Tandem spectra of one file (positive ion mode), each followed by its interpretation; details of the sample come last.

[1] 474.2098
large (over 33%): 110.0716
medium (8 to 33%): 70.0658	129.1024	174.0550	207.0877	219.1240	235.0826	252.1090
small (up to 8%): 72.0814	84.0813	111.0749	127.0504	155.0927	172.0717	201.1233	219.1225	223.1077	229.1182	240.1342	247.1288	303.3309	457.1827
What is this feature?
Ion C21H28N7O6+, likely [M+H]+ of C21H27N7O6; structure open. Class: Polypeptides. (p = 0.96). RT 4.1 min.
Peaks:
70.0658 = C4H8N+
72.0814 = C4H10N+
84.0813 = C5H10N+
110.0716 = C5H8N3+
129.1024 = C6H13N2O+
155.0927 = C6H11N4O+
174.0550 = C10H8NO2+
235.0826 = C10H11N4O3+
Possible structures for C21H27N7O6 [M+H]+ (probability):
NC(=O)CC(NC(=O)C(N)Cc1cnc[nH]1)C(=O)NCC(=O)NC(Cc1ccccc1)C(=O)O (in silico) (0.10)
something else (0.90)

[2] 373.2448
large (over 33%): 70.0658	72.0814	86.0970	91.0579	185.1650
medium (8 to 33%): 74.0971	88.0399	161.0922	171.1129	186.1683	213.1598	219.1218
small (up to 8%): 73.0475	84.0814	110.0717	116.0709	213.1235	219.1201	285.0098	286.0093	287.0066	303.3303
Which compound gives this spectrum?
Ion C17H33N4O5+, likely [M+H]+ of C17H32N4O5; structure open. Class: Polypeptides. (p = 0.94). RT 4.8 min.
Peaks:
70.0658 = C4H8N+
72.0814 = C4H10N+
74.0971 = C4H12N+
84.0814 = C5H10N+
86.0970 = C5H12N+
88.0399 = C3H6NO2+
110.0717 = C5H8N3+
116.0709 = C5H10NO2+
161.0922 = C6H13N2O3+
171.1129 = C8H15N2O2+
185.1650 = C10H21N2O+ (C7H12N2O4 lost)
213.1235 = C10H17N2O3+ (C7H16N2O2 lost)
213.1598 = C11H21N2O2+ (C6H12N2O3 lost)
Possible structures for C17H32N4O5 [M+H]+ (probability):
CCC(C)C(NC(=O)C(N)C(C)C)C(=O)NC(C)C(=O)NC(C)C(=O)O (in silico) (0.15)
something else (0.85)

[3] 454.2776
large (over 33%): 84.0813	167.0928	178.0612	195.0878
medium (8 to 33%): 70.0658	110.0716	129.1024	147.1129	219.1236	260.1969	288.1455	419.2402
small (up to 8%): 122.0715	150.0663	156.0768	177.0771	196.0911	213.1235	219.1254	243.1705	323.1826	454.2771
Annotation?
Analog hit: glycyl-l-histidyl-l-lysine | NCCCCC(NC(=O)C(Cc1c[nH]cn1)NC(=O)CN)C(=O)O | [M+H]+ | delta +113.0841 | +C6H11NO. So [M+H]+ of C20H35N7O5. The scaffold is a hypothesis. RT 5.1 min.
Peaks:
84.0813 = C5H10N+
110.0716 = C5H8N3+
122.0715 = C6H8N3+
129.1024 = C6H13N2O+
147.1129 = C6H15N2O2+
150.0663 = C7H8N3O+
156.0768 = C6H10N3O2+
178.0612 = C8H8N3O2+
195.0878 = C8H11N4O2+
243.1705 = C12H23N2O3+
260.1969 = C12H26N3O3+ (C8H10N4O2 lost)
454.2771 = precursor

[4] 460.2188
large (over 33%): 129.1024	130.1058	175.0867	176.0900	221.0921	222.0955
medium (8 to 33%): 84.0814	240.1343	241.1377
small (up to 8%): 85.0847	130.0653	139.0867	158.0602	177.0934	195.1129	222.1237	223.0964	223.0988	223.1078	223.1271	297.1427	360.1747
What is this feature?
Composition C22H30N5O6+; not identified further. Class: Carboxylic acids and derivatives. (p = 0.92). RT 5.6 min.
Peaks:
84.0814 = C5H10N+
129.1024 = C6H13N2O+
175.0867 = C10H11N2O+
221.0921 = C11H13N2O3+
222.1237 = C11H16N3O2+
240.1343 = C11H18N3O3+

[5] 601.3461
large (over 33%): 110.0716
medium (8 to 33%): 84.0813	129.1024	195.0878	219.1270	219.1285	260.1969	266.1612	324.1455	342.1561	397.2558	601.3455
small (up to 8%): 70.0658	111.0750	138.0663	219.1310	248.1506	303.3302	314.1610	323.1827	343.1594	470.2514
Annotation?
Ion C29H45N8O6+, likely [M+H]+ of C29H44N8O6; structure open. Class: Polypeptides. (p = 0.99). RT 5.1 min.
Peaks:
70.0658 = C4H8N+
84.0813 = C5H10N+
110.0716 = C5H8N3+
129.1024 = C6H13N2O+
138.0663 = C6H8N3O+
260.1969 = C12H26N3O3+
314.1610 = C15H24NO6+
324.1455 = C16H22NO6+
342.1561 = C15H18N8O2+•
470.2514 = C23H32N7O4+ (C6H13NO2 lost)
601.3455 = precursor

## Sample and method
Species: Vipera
Acquired on: Q Exactive HF
Preparation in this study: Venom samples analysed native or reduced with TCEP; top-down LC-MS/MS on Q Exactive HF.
Sample metadata: treatment: native (not reduced); material: venom
Study: Top-down venomics of 12 turkish viper species
Repository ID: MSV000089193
